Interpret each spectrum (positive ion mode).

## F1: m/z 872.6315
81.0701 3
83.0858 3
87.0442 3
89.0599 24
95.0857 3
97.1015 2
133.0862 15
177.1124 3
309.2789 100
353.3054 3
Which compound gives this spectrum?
C44H90NO15+; most likely C44H86O15 as [M+NH4]+. No structure assigned. Estimated probability 0.93. Elutes at 6.6 min.
Annotated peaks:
  309.2789 = C20H37O2+
  133.0862 = C6H13O3+
  89.0599 = C4H9O2+
Chance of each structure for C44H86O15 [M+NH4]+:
  CCCCCCCCC=CCCCCCCCC(=O)OCCOCCOCCOCCOCCOCCOCCOCCOCCOCCOCCOCCOCCO (in silico), p=20%
  something else, p=80%

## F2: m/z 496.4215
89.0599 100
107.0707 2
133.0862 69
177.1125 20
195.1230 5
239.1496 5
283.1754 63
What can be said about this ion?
C26H58NO7+; most likely C26H54O7 as [M+NH4]+. No structure assigned. Estimated probability 0.92. Elutes at 6.3 min.
Annotated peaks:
  283.1754 = C12H27O7+
  239.1496 = C10H23O6+
  195.1230 = C8H19O5+
Chance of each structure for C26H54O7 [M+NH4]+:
  3,6,9,12,15,18-Hexaoxadotriacontan-1-ol, CCCCCCCCCCCCCCOCCOCCOCCOCCOCCOCCO, p=30%
  CCCCCCCCCCCCC(C)OCCOCCOCCOCCOCCOCCO (in silico), p=7%
  something else, p=63%

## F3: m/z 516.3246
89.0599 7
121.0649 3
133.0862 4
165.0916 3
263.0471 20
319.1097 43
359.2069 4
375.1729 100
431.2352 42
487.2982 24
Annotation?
No confident match or formula. Elutes at 5.8 min.

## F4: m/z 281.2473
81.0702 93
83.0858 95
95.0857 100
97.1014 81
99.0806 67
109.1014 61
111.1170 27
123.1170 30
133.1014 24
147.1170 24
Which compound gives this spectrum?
The ion is C18H33O2+. Class: Fatty Acyls. Estimated probability 1.00. Elutes at 5.7 min.
Annotated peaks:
  147.1170 = C11H15+
  133.1014 = C10H13+
  123.1170 = C9H15+
  111.1170 = C8H15+
  109.1014 = C8H13+
  99.0806 = C6H11O+
  97.1014 = C7H13+
  95.0857 = C7H11+
  83.0858 = C6H11+
  81.0702 = C6H9+

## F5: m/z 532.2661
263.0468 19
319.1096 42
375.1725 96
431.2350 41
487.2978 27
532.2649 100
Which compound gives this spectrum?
Not annotated. Elutes at 6.1 min.

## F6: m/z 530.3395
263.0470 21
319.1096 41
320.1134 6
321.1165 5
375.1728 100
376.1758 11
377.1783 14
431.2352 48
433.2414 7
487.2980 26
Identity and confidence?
No confident match or formula. Elutes at 5.7 min.

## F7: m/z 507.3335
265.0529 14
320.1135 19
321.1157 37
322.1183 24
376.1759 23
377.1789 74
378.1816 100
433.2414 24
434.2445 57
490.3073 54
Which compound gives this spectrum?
Unknown. Elutes at 6.2 min.

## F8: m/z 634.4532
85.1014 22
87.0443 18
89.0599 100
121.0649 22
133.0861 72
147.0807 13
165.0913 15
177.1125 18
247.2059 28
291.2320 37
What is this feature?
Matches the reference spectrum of Nonoxynol-9. Formula C33H60O10, ion [M+NH4]+, structure c1(OCCOCCOCCOCCOCCOCCOCCOCCOCCO)ccc(CCCCCCCCC)cc1. No standard was run, so an isomer is possible. (Benzenoids > Phenol ethers). Elutes at 5.6 min.
Annotated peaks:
  291.2320 = C19H31O2+ from *CCOCCOc1ccc(CCCCCCCCC)cc1
  247.2059 = C17H27O+ from *CCOc1ccc(CCCCCCCCC)cc1
  177.1125 = C8H17O4+ from *CCOCCOCCOCCO
  165.0913 = C10H13O2+
  147.0807 = C10H11O+
  133.0861 = C6H13O3+ from *CCOCCOCCO
  121.0649 = C8H9O+
  89.0599 = C4H9O2+ from *CCOCCO
  87.0443 = C4H7O2+
  85.1014 = C6H13+ from *CCCCCC

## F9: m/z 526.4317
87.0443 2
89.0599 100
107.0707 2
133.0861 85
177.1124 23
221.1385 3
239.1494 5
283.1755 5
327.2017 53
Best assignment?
C27H60NO8+; most likely C27H56O8 as [M+NH4]+. No structure assigned. Class: Organooxygen compounds. Estimated probability 0.99. Elutes at 6.0 min.
Annotated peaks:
  327.2017 = C14H31O8+
  283.1755 = C12H27O7+
  239.1494 = C10H23O6+
Chance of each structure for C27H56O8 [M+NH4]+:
  CCCCCCCCCCCCCOCCOCCOCCOCCOCCOCCOCCO, p=19%
  CCCCCCCCCCCC(C)OCCOCCOCCOCCOCCOCCOCCO (in silico), p=10%
  something else, p=71%

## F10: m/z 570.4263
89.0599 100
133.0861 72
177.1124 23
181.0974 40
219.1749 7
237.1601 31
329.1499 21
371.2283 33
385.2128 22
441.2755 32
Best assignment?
Best structure, with high confidence: Antioxidant 1024, CC(C)(C)c1cc(CCC(=O)NNC(=O)CCc2cc(C(C)(C)C)c(O)c(C(C)(C)C)c2)cc(C(C)(C)C)c1O (C34H52N2O4, [M+NH4]+). Estimated probability 0.92. Elutes at 6.0 min.
Annotated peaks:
  441.2755 = C26H37N2O4+
  385.2128 = C22H29N2O4+
  329.1499 = C18H21N2O4+
  237.1601 = C13H21N2O2+
  219.1749 = C15H23O+ from *Cc1cc(C(C)(C)C)c(O)c(C(C)(C)C)c1
  181.0974 = C9H13N2O2+
Chance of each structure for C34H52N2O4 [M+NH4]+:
  Antioxidant 1024, CC(C)(C)c1cc(CCC(=O)NNC(=O)CCc2cc(C(C)(C)C)c(O)c(C(C)(C)C)c2)cc(C(C)(C)C)c1O, p=92%
  something else, p=8%

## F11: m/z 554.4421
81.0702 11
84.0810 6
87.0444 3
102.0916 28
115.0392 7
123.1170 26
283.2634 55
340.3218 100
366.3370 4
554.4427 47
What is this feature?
The ion is C32H60NO6+. Class: Fatty Acyls. Estimated probability 0.96. Elutes at 6.3 min.
Annotated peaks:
  554.4427 = precursor
  366.3370 = C23H44NO2+
  340.3218 = C21H42NO2+
  283.2634 = C18H35O2+
  123.1170 = C9H15+
  115.0392 = C5H7O3+
  102.0916 = C5H12NO+
  84.0810 = C5H10N+
  81.0702 = C6H9+

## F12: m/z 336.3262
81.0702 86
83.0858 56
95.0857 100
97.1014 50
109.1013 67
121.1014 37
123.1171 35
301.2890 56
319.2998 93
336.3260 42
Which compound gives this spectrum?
C22H42NO+; most likely C22H41NO as [M+H]+. No structure assigned. Estimated probability 0.95. Elutes at 5.9 min.
Annotated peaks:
  336.3260 = precursor
  319.2998 = C22H39O+
  301.2890 = C22H37+
  123.1171 = C9H15+
  121.1014 = C9H13+
  109.1013 = C8H13+
  97.1014 = C7H13+
  95.0857 = C7H11+
  83.0858 = C6H11+
  81.0702 = C6H9+

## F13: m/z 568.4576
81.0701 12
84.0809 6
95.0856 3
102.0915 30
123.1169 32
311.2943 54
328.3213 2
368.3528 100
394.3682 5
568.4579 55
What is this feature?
The ion is C33H62NO6+. Class: Fatty Acyls. Estimated probability 0.99. Elutes at 6.4 min.
Annotated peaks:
  568.4579 = precursor
  394.3682 = C25H48NO2+
  368.3528 = C23H46NO2+
  311.2943 = C20H39O2+
  123.1169 = C9H15+
  102.0915 = C5H12NO+
  84.0809 = C5H10N+
  81.0701 = C6H9+

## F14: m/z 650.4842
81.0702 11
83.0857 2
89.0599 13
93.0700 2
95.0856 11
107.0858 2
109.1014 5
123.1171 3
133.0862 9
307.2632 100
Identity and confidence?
C34H68NO10+; most likely C34H64O10 as [M+NH4]+. No structure assigned. Estimated probability 0.94. Elutes at 6.3 min.
Annotated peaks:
  307.2632 = C20H35O2+
  109.1014 = C8H13+
  95.0856 = C7H11+
  81.0702 = C6H9+
Chance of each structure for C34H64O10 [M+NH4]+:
  CCCCCC=CCC=CCCCCCCCC(=O)OCCOCCOCCOCCOCCOCCOCCOCCO (in silico), p=19%
  something else, p=81%

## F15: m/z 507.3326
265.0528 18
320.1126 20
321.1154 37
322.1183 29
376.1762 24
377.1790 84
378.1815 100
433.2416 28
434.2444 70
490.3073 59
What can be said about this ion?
Unassigned. Elutes at 5.8 min.

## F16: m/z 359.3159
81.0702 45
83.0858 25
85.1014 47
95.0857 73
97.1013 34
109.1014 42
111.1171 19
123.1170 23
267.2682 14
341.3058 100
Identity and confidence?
[M+H]+ of C21H42O4. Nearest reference: MG 18:0; the fit is partial. Elutes at 6.8 min.
Annotated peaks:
  341.3058 = C21H41O3+
  267.2682 = C18H35O+
  123.1170 = C9H15+
  111.1171 = C8H15+
  109.1014 = C8H13+
  97.1013 = C7H13+
  95.0857 = C7H11+
  85.1014 = C6H13+
  83.0858 = C6H11+
  81.0702 = C6H9+

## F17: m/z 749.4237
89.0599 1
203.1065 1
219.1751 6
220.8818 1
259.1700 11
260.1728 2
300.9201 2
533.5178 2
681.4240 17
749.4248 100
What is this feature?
Unassigned. Elutes at 6.4 min.

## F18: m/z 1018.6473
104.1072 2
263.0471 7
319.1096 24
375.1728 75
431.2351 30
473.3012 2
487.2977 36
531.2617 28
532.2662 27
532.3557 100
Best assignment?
Not annotated. Elutes at 5.7 min.

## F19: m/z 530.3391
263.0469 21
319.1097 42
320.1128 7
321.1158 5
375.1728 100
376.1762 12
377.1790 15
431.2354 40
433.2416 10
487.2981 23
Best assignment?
No annotation. Elutes at 6.1 min.

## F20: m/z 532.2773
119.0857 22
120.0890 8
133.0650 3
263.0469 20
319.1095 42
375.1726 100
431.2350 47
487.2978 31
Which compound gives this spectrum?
No annotation. Elutes at 6.5 min.

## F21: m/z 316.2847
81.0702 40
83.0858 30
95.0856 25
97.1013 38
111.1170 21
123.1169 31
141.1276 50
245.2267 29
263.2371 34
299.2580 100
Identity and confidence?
The ion is C18H38NO3+. Class: Fatty Acyls. Estimated probability 1.00. Elutes at 5.8 min.
Annotated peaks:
  299.2580 = C18H35O3+
  263.2371 = C18H31O+
  245.2267 = C18H29+
  141.1276 = C9H17O+
  123.1169 = C9H15+
  111.1170 = C8H15+
  97.1013 = C7H13+
  95.0856 = C7H11+
  83.0858 = C6H11+
  81.0702 = C6H9+

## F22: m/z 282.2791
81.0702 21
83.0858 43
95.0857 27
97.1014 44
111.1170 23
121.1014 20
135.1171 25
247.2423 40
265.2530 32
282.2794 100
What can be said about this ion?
FA 18:1 amide, C18H35NO, [M+H]+ (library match). The chain is known only by its carbons and double bonds. Belongs to fatty acid amide. Elutes at 6.3 min.
Annotated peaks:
  282.2794 = precursor
  265.2530 = C18H33O+
  247.2423 = C18H31+
  135.1171 = C10H15+
  121.1014 = C9H13+
  111.1170 = C8H15+
  97.1014 = C7H13+
  95.0857 = C7H11+
  83.0858 = C6H11+
  81.0702 = C6H9+

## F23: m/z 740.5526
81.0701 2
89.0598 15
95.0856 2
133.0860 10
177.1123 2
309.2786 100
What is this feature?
C38H78NO12+; most likely C38H74O12 as [M+NH4]+. No structure assigned. Class: Fatty Acyls. Estimated probability 1.00. Elutes at 6.7 min.
Annotated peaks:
  309.2786 = C20H37O2+
  133.0860 = C6H13O3+
  89.0598 = C4H9O2+
Chance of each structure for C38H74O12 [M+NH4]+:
  CCCCCCCCC=CCCCCCCCC(=O)OCCOCCOCCOCCOCCOCCOCCOCCOCCOCCO (in silico), p=22%
  something else, p=78%

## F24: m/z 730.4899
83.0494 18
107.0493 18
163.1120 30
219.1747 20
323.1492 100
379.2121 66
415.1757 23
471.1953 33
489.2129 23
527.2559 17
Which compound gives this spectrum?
C42H68NO9+; most likely C42H64O9 as [M+NH4]+. No structure assigned. Class: Benzene and substituted derivatives. Estimated probability 0.91. Elutes at 6.9 min.
Annotated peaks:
  489.2129 = C26H33O9+
  415.1757 = C23H27O7+
  379.2121 = C21H31O6+
  323.1492 = C17H23O6+
  219.1747 = C15H23O+
  163.1120 = C11H15O+
  107.0493 = C7H7O+
  83.0494 = C5H7O+
Chance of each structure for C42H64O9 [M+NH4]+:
  CCC(=O)OCC(CO)(COC(=O)CCc1cc(C(C)(C)C)c(O)c(C(C)(C)C)c1)COC(=O)CCc1cc(C(C)(C)C)c(O)c(C(C)(C)C)c1 (in silico), p=12%
  CC(C)(C)c1cc(CCC(=O)OCC(CO)(COCC2CO2)COC(=O)CCc2cc(C(C)(C)C)c(O)c(C(C)(C)C)c2)cc(C(C)(C)C)c1O (in silico), p=8%
  something else, p=80%

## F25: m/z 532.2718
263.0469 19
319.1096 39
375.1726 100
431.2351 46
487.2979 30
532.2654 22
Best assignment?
Not annotated. Elutes at 6.3 min.

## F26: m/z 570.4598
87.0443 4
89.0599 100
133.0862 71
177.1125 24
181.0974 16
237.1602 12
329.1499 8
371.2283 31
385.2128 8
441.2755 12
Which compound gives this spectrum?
C29H64NO9+; most likely C29H60O9 as [M+NH4]+. No structure assigned. Estimated probability 0.93. Elutes at 6.0 min.
Annotated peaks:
  371.2283 = C16H35O9+
  177.1125 = C8H17O4+
  133.0862 = C6H13O3+
  89.0599 = C4H9O2+
  87.0443 = C4H7O2+
Chance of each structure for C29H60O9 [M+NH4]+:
  CCCCCCCCCCCC(C)OCCOCCOCCOCCOCCOCCOCCOCCO, p=26%
  CCCCCCCCCCCCCOCCOCCOCCOCCOCCOCCOCCOCCO, p=14%
  CCCCCCCCCCC(CC)OCCOCCOCCOCCOCCOCCOCCOCCO (in silico), p=4%
  CCCCCCC(CCCCCC)OCCOCCOCCOCCOCCOCCOCCOCCO (in silico), p=3%
  something else, p=53%

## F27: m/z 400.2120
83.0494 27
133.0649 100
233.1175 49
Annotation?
C23H30NO5+; most likely C23H26O5 as [M+NH4]+. No structure assigned. Estimated probability 0.95. Elutes at 5.5 min.
Annotated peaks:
  233.1175 = C14H17O3+
  133.0649 = C9H9O+
  83.0494 = C5H7O+

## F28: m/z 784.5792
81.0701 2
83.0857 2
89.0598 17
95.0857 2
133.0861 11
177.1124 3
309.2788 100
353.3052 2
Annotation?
C40H82NO13+; most likely C40H78O13 as [M+NH4]+. No structure assigned. Estimated probability 0.98. Elutes at 6.7 min.
Annotated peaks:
  309.2788 = C20H37O2+
  133.0861 = C6H13O3+
  89.0598 = C4H9O2+
Chance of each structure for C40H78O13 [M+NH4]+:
  CCCCCCCCC=CCCCCCCCC(=O)OCCOCCOCCOCCOCCOCCOCCOCCOCCOCCOCCO (in silico), p=20%
  something else, p=80%

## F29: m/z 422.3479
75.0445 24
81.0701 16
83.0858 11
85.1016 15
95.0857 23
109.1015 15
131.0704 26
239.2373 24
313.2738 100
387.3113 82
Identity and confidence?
C22H48NO6+; most likely C22H44O6 as [M+NH4]+. No structure assigned. Class: Glycerolipids. Estimated probability 1.00. Elutes at 6.0 min.
Annotated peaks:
  387.3113 = C22H43O5+
  313.2738 = C19H37O3+
  131.0704 = C6H11O3+
  109.1015 = C8H13+
  95.0857 = C7H11+
  85.1016 = C6H13+
  83.0858 = C6H11+
  81.0701 = C6H9+
  75.0445 = C3H7O2+
Chance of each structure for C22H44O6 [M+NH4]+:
  [3-(2,3-dihydroxypropoxy)-2-hydroxypropyl] hexadecanoate, CCCCCCCCCCCCCCCC(=O)OCC(O)COCC(O)CO, p=44%
  CC(C)CCCCCCCCCCCCC(=O)OCC(O)COCC(O)CO, p=5%
  [2-(2,3-dihydroxypropoxy)-3-hydroxypropyl] hexadecanoate, CCCCCCCCCCCCCCCC(=O)OCC(CO)OCC(O)CO, p=4%
  CCCCCCCCCCCCCCCC(=O)OC(CO)COCC(O)CO (in silico), p=3%
  something else, p=44%

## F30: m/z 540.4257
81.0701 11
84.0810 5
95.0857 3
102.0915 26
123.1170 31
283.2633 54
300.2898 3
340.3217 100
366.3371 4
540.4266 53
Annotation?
The ion is C31H58NO6+. Estimated probability 0.99. Elutes at 5.9 min.
Annotated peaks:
  540.4266 = precursor
  366.3371 = C23H44NO2+
  340.3217 = C21H42NO2+
  283.2633 = C18H35O2+
  123.1170 = C9H15+
  102.0915 = C5H12NO+
  84.0810 = C5H10N+
  81.0701 = C6H9+

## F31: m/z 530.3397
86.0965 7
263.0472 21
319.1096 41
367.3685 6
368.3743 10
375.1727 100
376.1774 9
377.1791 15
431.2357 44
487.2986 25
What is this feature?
No annotation. Elutes at 6.3 min.

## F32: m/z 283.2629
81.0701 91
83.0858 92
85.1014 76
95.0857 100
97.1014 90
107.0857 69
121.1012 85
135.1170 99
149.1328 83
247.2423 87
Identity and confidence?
The ion is C18H35O2+. Estimated probability 1.00. Elutes at 5.5 min.
Annotated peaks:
  247.2423 = C18H31+
  149.1328 = C11H17+
  135.1170 = C10H15+
  121.1012 = C9H13+
  107.0857 = C8H11+
  97.1014 = C7H13+
  95.0857 = C7H11+
  85.1014 = C6H13+
  83.0858 = C6H11+
  81.0701 = C6H9+

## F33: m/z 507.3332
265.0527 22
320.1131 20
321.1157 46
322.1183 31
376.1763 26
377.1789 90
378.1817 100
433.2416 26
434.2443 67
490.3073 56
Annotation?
Unknown. Elutes at 6.1 min.

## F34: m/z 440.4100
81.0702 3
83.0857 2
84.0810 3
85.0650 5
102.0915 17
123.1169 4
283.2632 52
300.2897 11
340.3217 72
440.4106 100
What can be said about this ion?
C27H54NO3+; most likely C27H53NO3 as [M+H]+. No structure assigned. Class: Fatty Acyls. Estimated probability 0.98. Elutes at 5.8 min.
Annotated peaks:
  440.4106 = precursor
  340.3217 = C21H42NO2+
  300.2897 = C18H38NO2+
  283.2632 = C18H35O2+
  123.1169 = C9H15+
  102.0915 = C5H12NO+
  85.0650 = C5H9O+
  84.0810 = C5H10N+
Chance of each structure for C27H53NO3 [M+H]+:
  CCCCCCCCCCCCCCCC(=O)OCCN1C(C)(C)CC(O)CC1(C)C (in silico), p=20%
  something else, p=80%

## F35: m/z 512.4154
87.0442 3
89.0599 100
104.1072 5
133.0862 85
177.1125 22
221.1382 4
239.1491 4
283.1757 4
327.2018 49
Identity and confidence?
C26H58NO8+; most likely C26H54O8 as [M+NH4]+. No structure assigned. Class: Organooxygen compounds. Estimated probability 0.96. Elutes at 5.7 min.
Annotated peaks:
  327.2018 = C14H31O8+
  177.1125 = C8H17O4+
  133.0862 = C6H13O3+
  89.0599 = C4H9O2+
Chance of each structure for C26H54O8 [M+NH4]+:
  Dodecylheptaglycol, CCCCCCCCCCCCOCCOCCOCCOCCOCCOCCOCCO, p=30%
  CCCCCCCCCCC(C)OCCOCCOCCOCCOCCOCCOCCO (in silico), p=5%
  something else, p=65%

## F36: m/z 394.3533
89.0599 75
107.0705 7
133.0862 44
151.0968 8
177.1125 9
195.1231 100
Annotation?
C21H48NO5+; most likely C21H44O5 as [M+NH4]+. No structure assigned. Class: Organooxygen compounds. Estimated probability 0.98. Elutes at 6.0 min.
Annotated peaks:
  195.1231 = C8H19O5+
  151.0968 = C6H15O4+
  107.0705 = C4H11O3+
Chance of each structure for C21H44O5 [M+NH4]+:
  2-[2-[2-(2-tridecoxyethoxy)ethoxy]ethoxy]ethanol, CCCCCCCCCCCCCOCCOCCOCCOCCO, p=13%
  2-[2-[2-(2-tridecan-7-yloxyethoxy)ethoxy]ethoxy]ethanol, CCCCCCC(CCCCCC)OCCOCCOCCOCCO, p=6%
  CCCCCCCCCCCC(C)OCCOCCOCCOCCO (in silico), p=4%
  something else, p=77%

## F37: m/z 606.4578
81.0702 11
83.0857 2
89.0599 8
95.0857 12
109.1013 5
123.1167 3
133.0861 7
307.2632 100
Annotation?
C32H64NO9+; most likely C32H60O9 as [M+NH4]+. No structure assigned. Class: Fatty Acyls. Estimated probability 0.90. Elutes at 6.4 min.
Annotated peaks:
  307.2632 = C20H35O2+
  109.1013 = C8H13+
  95.0857 = C7H11+
  81.0702 = C6H9+
Chance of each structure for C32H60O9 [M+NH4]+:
  CCCCCC=CCC=CCCCCCCCC(=O)OCCOCCOCCOCCOCCOCCOCCO (in silico), p=18%
  something else, p=82%

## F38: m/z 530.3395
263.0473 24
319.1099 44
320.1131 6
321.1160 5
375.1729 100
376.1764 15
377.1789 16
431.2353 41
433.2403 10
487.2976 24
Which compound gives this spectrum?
No confident match or formula. Elutes at 6.0 min.

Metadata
Organism: Homo sapiens
Mass spectrometer: Q Exactive
Preparation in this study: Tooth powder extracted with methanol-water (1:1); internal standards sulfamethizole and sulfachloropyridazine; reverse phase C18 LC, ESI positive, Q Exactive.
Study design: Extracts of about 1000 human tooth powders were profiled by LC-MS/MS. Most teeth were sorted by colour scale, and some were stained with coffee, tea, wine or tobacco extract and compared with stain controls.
Clinical group: no disease reported
Method: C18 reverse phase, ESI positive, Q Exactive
Extract: methanol-water (1:1)
Material: tooth powder
Dataset: phase2 1000 teeth
